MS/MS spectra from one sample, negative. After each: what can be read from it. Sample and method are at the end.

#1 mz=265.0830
(265.0832 | 1000) (precursor)
(177.0671 | 939) (C9H9N2O2- (loss of C3H4O3))
(203.0827 | 619) (C11H11N2O2- (loss of CH2O3))
(221.0572 | 263) (C10H9N2O4- (loss of C2H4O))
Best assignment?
C12H13N2O5-; most likely C12H14N2O5 as [M-H]-. No structure assigned. Confidence 0.97.

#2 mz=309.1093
(265.0831 | 1000) (C12H13N2O5- (loss of C2H4O))
(177.0670 | 507) (C9H9N2O2-)
(203.0826 | 373) (C11H11N2O2-)
(309.1093 | 268) (precursor)
(221.0569 | 161) (C10H9N2O4- (loss of C4H8O2))
(202.0788 | 64)
(175.0515 | 36)
(175.0876 | 36)
(185.0723 | 35)
(122.0613 | 30)
(108.0455 | 26)
(161.0722 | 24)
(120.0457 | 22)
Identity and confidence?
Ion formula C14H17N2O6-; adduct and structure open. Confidence 1.00.

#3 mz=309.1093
(265.0830 | 1000) (C12H13N2O5- (loss of C2H4O))
(177.0670 | 457) (C9H9N2O2-)
(203.0827 | 359) (C11H11N2O2-)
(309.1096 | 310) (precursor)
(202.0788 | 178)
(221.0568 | 158) (C10H9N2O4- (loss of C4H8O2))
(175.0515 | 43) (C9H7N2O2-)
(122.0613 | 34)
(175.0873 | 33)
Identity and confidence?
Ion formula C14H17N2O6-; adduct and structure open. Confidence 1.00.

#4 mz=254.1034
(254.1035 | 1000) (precursor)
(210.0772 | 522) (C10H12NO4- (loss of C2H4O))
(192.0669 | 272) (C10H10NO3- (loss of C2H6O2))
(148.0768 | 240) (C9H10NO-)
(192.1024 | 212) (C11H14NO2- (loss of CH2O3))
(166.0873 | 179) (C9H12NO2- (loss of C3H4O3))
(72.0217 | 149)
(202.0788 | 116)
(236.0927 | 96) (C12H14NO4- (loss of H2O))
(108.0456 | 80) (C6H6NO-)
(174.0925 | 66) (C11H12NO- (loss of CH4O4))
(210.1135 | 51) (C11H16NO3- (loss of CO2))
Identity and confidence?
Ion formula C12H16NO5-; adduct and structure open. Confidence 1.00.

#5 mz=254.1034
(254.1032 | 1000) (precursor)
(210.0771 | 532) (C10H12NO4- (loss of C2H4O))
(202.0788 | 241)
(166.0872 | 231) (C9H12NO2- (loss of C3H4O3))
(192.1029 | 229) (C11H14NO2- (loss of CH2O3))
(148.0769 | 167) (C9H10NO-)
(72.0217 | 154)
(236.0937 | 82) (C12H14NO4- (loss of H2O))
(174.0923 | 65) (C11H12NO- (loss of CH4O4))
(210.1129 | 55) (C11H16NO3- (loss of CO2))
Annotation?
C12H16NO5-; most likely C12H17NO5 as [M-H]-. No structure assigned. Confidence 0.98.
Structure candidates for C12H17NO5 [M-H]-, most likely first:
0.10 CC1=C(C(=O)O)N2C(=O)C(C(C)O)C2C1CCO
0.10 CC(O)C1C(=O)N2C(C(=O)O)=C(CCCO)CC12
0.04 CC(O)C1C(=O)N2C(C(=O)O)=C(C(C)(C)C)OC12
0.04 CC(O)C(C(=O)O)N1C(=O)C2CCCCC2C1=O
0.72 something else

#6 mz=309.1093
(265.0831 | 1000) (C12H13N2O5- (loss of C2H4O))
(177.0670 | 514) (C9H9N2O2-)
(203.0826 | 369) (C11H11N2O2-)
(309.1095 | 262) (precursor)
(221.0568 | 155) (C10H9N2O4- (loss of C4H8O2))
(202.0788 | 85)
(175.0878 | 36)
(175.0514 | 35)
(185.0722 | 30)
(122.0613 | 29)
(161.0719 | 27)
(108.0456 | 25)
(120.0454 | 22)
(148.0404 | 17)
(266.0861 | 15)
Annotation?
Ion formula C14H17N2O6-; adduct and structure open. Confidence 1.00.

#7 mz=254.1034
(254.1035 | 1000) (precursor)
(210.0772 | 446) (C10H12NO4- (loss of C2H4O))
(192.1029 | 198) (C11H14NO2- (loss of CH2O3))
(148.0769 | 188) (C9H10NO-)
(166.0874 | 183) (C9H12NO2- (loss of C3H4O3))
(72.0217 | 125)
(236.0928 | 97) (C12H14NO4- (loss of H2O))
(202.0788 | 73)
(174.0926 | 57) (C11H12NO- (loss of CH4O4))
(210.1131 | 49) (C11H16NO3- (loss of CO2))
Which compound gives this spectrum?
Ion formula C12H16NO5-; adduct and structure open. Confidence 1.00.

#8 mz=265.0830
(177.0670 | 1000) (C9H9N2O2- (loss of C3H4O3))
(265.0832 | 974) (precursor)
(203.0826 | 594) (C11H11N2O2- (loss of CH2O3))
(221.0568 | 224) (C10H9N2O4- (loss of C2H4O))
(175.0876 | 78) (C10H11N2O- (loss of C2H2O4))
(122.0611 | 76) (C7H8NO-)
(175.0514 | 74) (C9H7N2O2- (loss of C3H6O3))
(108.0455 | 71) (C6H6NO-)
(202.0788 | 71)
(161.0720 | 70) (C9H9N2O-)
(185.0719 | 54) (C11H9N2O- (loss of CH4O4))
(119.0250 | 43)
(120.0454 | 38)
(148.0402 | 30)
Identity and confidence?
Ion formula C12H13N2O5-; adduct and structure open. Confidence 1.00.

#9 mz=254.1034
(254.1030 | 1000) (precursor)
(210.0769 | 504) (C10H12NO4- (loss of C2H4O))
(202.0788 | 202)
(192.1027 | 199) (C11H14NO2- (loss of CH2O3))
(166.0871 | 192) (C9H12NO2- (loss of C3H4O3))
(148.0766 | 184) (C9H10NO-)
(72.0216 | 116)
Annotation?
C12H16NO5-; most likely C12H17NO5 as [M-H]-. No structure assigned. Confidence 0.98.
Structure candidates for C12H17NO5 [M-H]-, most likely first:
0.10 CC1=C(C(=O)O)N2C(=O)C(C(C)O)C2C1CCO
0.10 CC(O)C1C(=O)N2C(C(=O)O)=C(CCCO)CC12
0.04 CC(O)C1C(=O)N2C(C(=O)O)=C(C(C)(C)C)OC12
0.04 CC(O)C(C(=O)O)N1C(=O)C2CCCCC2C1=O
0.72 something else

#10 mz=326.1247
(118.0511 | 1000) (C4H8NO3-)
(220.0980 | 573) (C12H14NO3-)
(326.1263 | 113) (precursor)
(178.0874 | 111) (C10H12NO2-)
(202.0838 | 74)
(72.0091 | 61) (C2H2NO2-)
(264.1240 | 43) (C14H18NO4- (loss of CH2O3))
Which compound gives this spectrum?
Ion formula C15H20NO7-; adduct and structure open. Confidence 0.97.

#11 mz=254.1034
(254.1032 | 1000) (precursor)
(210.0770 | 529) (C10H12NO4- (loss of C2H4O))
(192.0666 | 383) (C10H10NO3- (loss of C2H6O2))
(148.0767 | 267) (C9H10NO-)
(192.1019 | 205)
(166.0872 | 202) (C9H12NO2- (loss of C3H4O3))
(72.0216 | 139)
(108.0455 | 114) (C6H6NO-)
(202.0788 | 106)
(236.0928 | 104) (C12H14NO4- (loss of H2O))
What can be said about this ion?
Ion formula C12H16NO5-; adduct and structure open. Confidence 1.00.

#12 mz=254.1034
(254.1033 | 1000) (precursor)
(210.0770 | 468) (C10H12NO4- (loss of C2H4O))
(192.1028 | 193) (C11H14NO2- (loss of CH2O3))
(148.0767 | 189) (C9H10NO-)
(166.0872 | 186) (C9H12NO2- (loss of C3H4O3))
(72.0217 | 130)
(236.0927 | 104) (C12H14NO4- (loss of H2O))
(202.0788 | 85)
(174.0924 | 59) (C11H12NO- (loss of CH4O4))
(210.1133 | 55) (C11H16NO3- (loss of CO2))
(192.0688 | 42)
What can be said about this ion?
Ion formula C12H16NO5-; adduct and structure open. Confidence 1.00.

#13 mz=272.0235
(272.0235 | 1000) (precursor)
(192.0666 | 681) (C10H10NO3- (loss of SO3))
(177.0431 | 70) (C9H7NO3-•)
(202.0788 | 40)
(80.9652 | 19)
(193.0697 | 12)
Best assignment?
C10H10NO6S-; most likely C10H11NO6S as [M-H]-. No structure assigned. Confidence 0.85.

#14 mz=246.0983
(145.0507 | 1000) (C6H9O4-)
(246.0984 | 789) (precursor)
(101.0608 | 615) (C5H9O2-)
(118.0510 | 224) (C4H8NO3-)
(202.0788 | 94)
Identity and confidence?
C10H16NO6-; most likely C10H17NO6 as [M-H]-. No structure assigned. Confidence 1.00.
Structure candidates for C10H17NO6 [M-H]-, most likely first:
0.16 NC(CCOC(=O)CCCCC(=O)O)C(=O)O (in silico)
0.84 something else

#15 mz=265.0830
(265.0829 | 1000) (precursor)
(177.0670 | 874) (C9H9N2O2- (loss of C3H4O3))
(203.0826 | 559) (C11H11N2O2- (loss of CH2O3))
(221.0572 | 284) (C10H9N2O4- (loss of C2H4O))
Annotation?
C12H13N2O5-; most likely C12H14N2O5 as [M-H]-. No structure assigned. Confidence 0.97.

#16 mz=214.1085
(214.1084 | 1000) (precursor)
(102.0561 | 907) (C4H8NO2-)
(184.0978 | 286) (C9H14NO3- (loss of CH2O))
(196.0977 | 106) (C10H14NO3- (loss of H2O))
(202.0788 | 65)
Annotation?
C10H16NO4-; most likely C10H17NO4 as [M-H]-. No structure assigned. Confidence 0.99.
Structure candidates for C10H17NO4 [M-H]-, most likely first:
0.33 Fuscoatramide, CC(=CC(=O)NCCCC(=O)O)CCO
0.67 something else

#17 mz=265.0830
(177.0671 | 1000) (C9H9N2O2- (loss of C3H4O3))
(265.0833 | 976) (precursor)
(203.0828 | 584) (C11H11N2O2- (loss of CH2O3))
(221.0570 | 241) (C10H9N2O4- (loss of C2H4O))
(122.0613 | 78) (C7H8NO-)
(175.0514 | 77) (C9H7N2O2- (loss of C3H6O3))
(175.0876 | 72) (C10H11N2O- (loss of C2H2O4))
(108.0456 | 68) (C6H6NO-)
(161.0723 | 68) (C9H9N2O-)
(202.0788 | 58)
(185.0723 | 55) (C11H9N2O- (loss of CH4O4))
(120.0456 | 44) (C7H6NO-)
(119.0251 | 42)
(148.0407 | 34)
(221.0924 | 29)
Which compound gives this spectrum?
Ion formula C12H13N2O5-; adduct and structure open. Confidence 1.00.

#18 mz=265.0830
(177.0671 | 1000) (C9H9N2O2- (loss of C3H4O3))
(265.0833 | 993) (precursor)
(203.0827 | 606) (C11H11N2O2- (loss of CH2O3))
(221.0570 | 223) (C10H9N2O4- (loss of C2H4O))
(122.0613 | 78) (C7H8NO-)
(175.0515 | 76) (C9H7N2O2- (loss of C3H6O3))
(175.0877 | 75) (C10H11N2O- (loss of C2H2O4))
(161.0722 | 72) (C9H9N2O-)
(108.0455 | 68) (C6H6NO-)
(202.0788 | 64)
(185.0721 | 59) (C11H9N2O- (loss of CH4O4))
(119.0252 | 52)
(120.0455 | 47) (C7H6NO-)
(148.0406 | 34)
Annotation?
Ion formula C12H13N2O5-; adduct and structure open. Confidence 1.00.

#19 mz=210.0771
(210.0771 | 1000) (precursor)
(124.0404 | 413) (C6H6NO2- (loss of C4H6O2))
(166.0872 | 348) (C9H12NO2- (loss of CO2))
(148.0768 | 261) (C9H10NO- (loss of CH2O3))
Best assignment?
C10H12NO4-; most likely C10H13NO4 as [M-H]-. No structure assigned. Confidence 0.94.

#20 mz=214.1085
(214.1084 | 1000) (precursor)
(102.0561 | 871) (C4H8NO2-)
(184.0978 | 282) (C9H14NO3- (loss of CH2O))
(196.0978 | 107) (C10H14NO3- (loss of H2O))
(202.0788 | 82)
Annotation?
C10H16NO4-; most likely C10H17NO4 as [M-H]-. No structure assigned. Confidence 0.99.
Structure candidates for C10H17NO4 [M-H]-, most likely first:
0.33 Fuscoatramide, CC(=CC(=O)NCCCC(=O)O)CCO
0.67 something else

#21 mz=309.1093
(265.0832 | 1000) (C12H13N2O5- (loss of C2H4O))
(177.0671 | 494) (C9H9N2O2-)
(203.0827 | 409) (C11H11N2O2-)
(309.1095 | 326) (precursor)
(202.0788 | 211)
(221.0570 | 163) (C10H9N2O4- (loss of C4H8O2))
(175.0514 | 46) (C9H7N2O2-)
(185.0718 | 37)
(175.0872 | 32)
(120.0455 | 29)
(122.0609 | 27)
(108.0457 | 26)
Identity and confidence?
Ion formula C14H17N2O6-; adduct and structure open. Confidence 1.00.

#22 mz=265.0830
(265.0834 | 1000) (precursor)
(177.0670 | 838) (C9H9N2O2- (loss of C3H4O3))
(203.0827 | 603) (C11H11N2O2- (loss of CH2O3))
Which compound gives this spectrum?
C12H13N2O5-; most likely C12H14N2O5 as [M-H]-. No structure assigned. Confidence 0.97.

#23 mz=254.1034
(254.1032 | 1000) (precursor)
(210.0771 | 410) (C10H12NO4- (loss of C2H4O))
(202.0788 | 206)
(192.1029 | 199) (C11H14NO2- (loss of CH2O3))
(166.0872 | 197) (C9H12NO2- (loss of C3H4O3))
(148.0768 | 166) (C9H10NO-)
(72.0217 | 121)
(236.0931 | 75) (C12H14NO4- (loss of H2O))
(210.1126 | 52) (C11H16NO3- (loss of CO2))
What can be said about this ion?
C12H16NO5-; most likely C12H17NO5 as [M-H]-. No structure assigned. Confidence 0.98.
Structure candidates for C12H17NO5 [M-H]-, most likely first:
0.10 CC1=C(C(=O)O)N2C(=O)C(C(C)O)C2C1CCO
0.10 CC(O)C1C(=O)N2C(C(=O)O)=C(CCCO)CC12
0.04 CC(O)C1C(=O)N2C(C(=O)O)=C(C(C)(C)C)OC12
0.04 CC(O)C(C(=O)O)N1C(=O)C2CCCCC2C1=O
0.72 something else

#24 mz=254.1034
(254.1034 | 1000) (precursor)
(210.0773 | 520) (C10H12NO4- (loss of C2H4O))
(166.0874 | 224) (C9H12NO2- (loss of C3H4O3))
(192.1031 | 216) (C11H14NO2- (loss of CH2O3))
(202.0788 | 203)
(148.0769 | 199) (C9H10NO-)
(72.0217 | 137)
(236.0929 | 88) (C12H14NO4- (loss of H2O))
Annotation?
Ion formula C12H16NO5-; adduct and structure open. Confidence 1.00.

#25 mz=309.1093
(265.0831 | 1000) (C12H13N2O5- (loss of C2H4O))
(177.0670 | 494) (C9H9N2O2-)
(203.0826 | 372) (C11H11N2O2-)
(309.1094 | 242) (precursor)
(221.0568 | 161) (C10H9N2O4- (loss of C4H8O2))
(202.0788 | 74)
(175.0878 | 35)
(175.0516 | 32)
(185.0723 | 32)
(122.0611 | 29)
(108.0454 | 23)
(161.0724 | 23)
(120.0454 | 21)
(129.0558 | 20)
(148.0404 | 18)
(119.0252 | 14)
(159.0565 | 14)
(60.9934 | 11)
Annotation?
Ion formula C14H17N2O6-; adduct and structure open. Confidence 1.00.

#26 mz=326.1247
(118.0510 | 1000) (C4H8NO3-)
(220.0979 | 577) (C12H14NO3-)
(178.0872 | 115) (C10H12NO2-)
(326.1269 | 109) (precursor)
(202.0841 | 78)
(72.0091 | 57) (C2H2NO2-)
What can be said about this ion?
Ion formula C15H20NO7-; adduct and structure open. Confidence 0.97.

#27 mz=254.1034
(254.1035 | 1000) (precursor)
(210.0773 | 521) (C10H12NO4- (loss of C2H4O))
(192.1031 | 212) (C11H14NO2- (loss of CH2O3))
(148.0769 | 207) (C9H10NO-)
(166.0874 | 199) (C9H12NO2- (loss of C3H4O3))
(202.0788 | 193)
(72.0217 | 144)
(236.0928 | 81) (C12H14NO4- (loss of H2O))
Best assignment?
Ion formula C12H16NO5-; adduct and structure open. Confidence 1.00.

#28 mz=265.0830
(177.0670 | 1000) (C9H9N2O2- (loss of C3H4O3))
(265.0831 | 912) (precursor)
(203.0826 | 602) (C11H11N2O2- (loss of CH2O3))
(221.0568 | 220) (C10H9N2O4- (loss of C2H4O))
(122.0611 | 84) (C7H8NO-)
(108.0455 | 82) (C6H6NO-)
(175.0876 | 81) (C10H11N2O- (loss of C2H2O4))
(175.0513 | 78) (C9H7N2O2- (loss of C3H6O3))
(161.0720 | 71) (C9H9N2O-)
(185.0720 | 66) (C11H9N2O- (loss of CH4O4))
(119.0251 | 53)
(202.0788 | 50)
(120.0455 | 49) (C7H6NO-)
(148.0403 | 38)
Best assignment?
Ion formula C12H13N2O5-; adduct and structure open. Confidence 1.00.

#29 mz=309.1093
(265.0830 | 1000) (C12H13N2O5- (loss of C2H4O))
(177.0670 | 451) (C9H9N2O2-)
(203.0826 | 370) (C11H11N2O2-)
(309.1093 | 308) (precursor)
(202.0788 | 184)
(221.0569 | 156) (C10H9N2O4- (loss of C4H8O2))
(175.0514 | 41) (C9H7N2O2-)
(175.0875 | 31)
(185.0718 | 30)
(108.0460 | 23)
(122.0615 | 23)
(148.0407 | 20)
(161.0725 | 20)
(120.0461 | 19)
(266.0865 | 16)
Which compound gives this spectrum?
Ion formula C14H17N2O6-; adduct and structure open. Confidence 1.00.
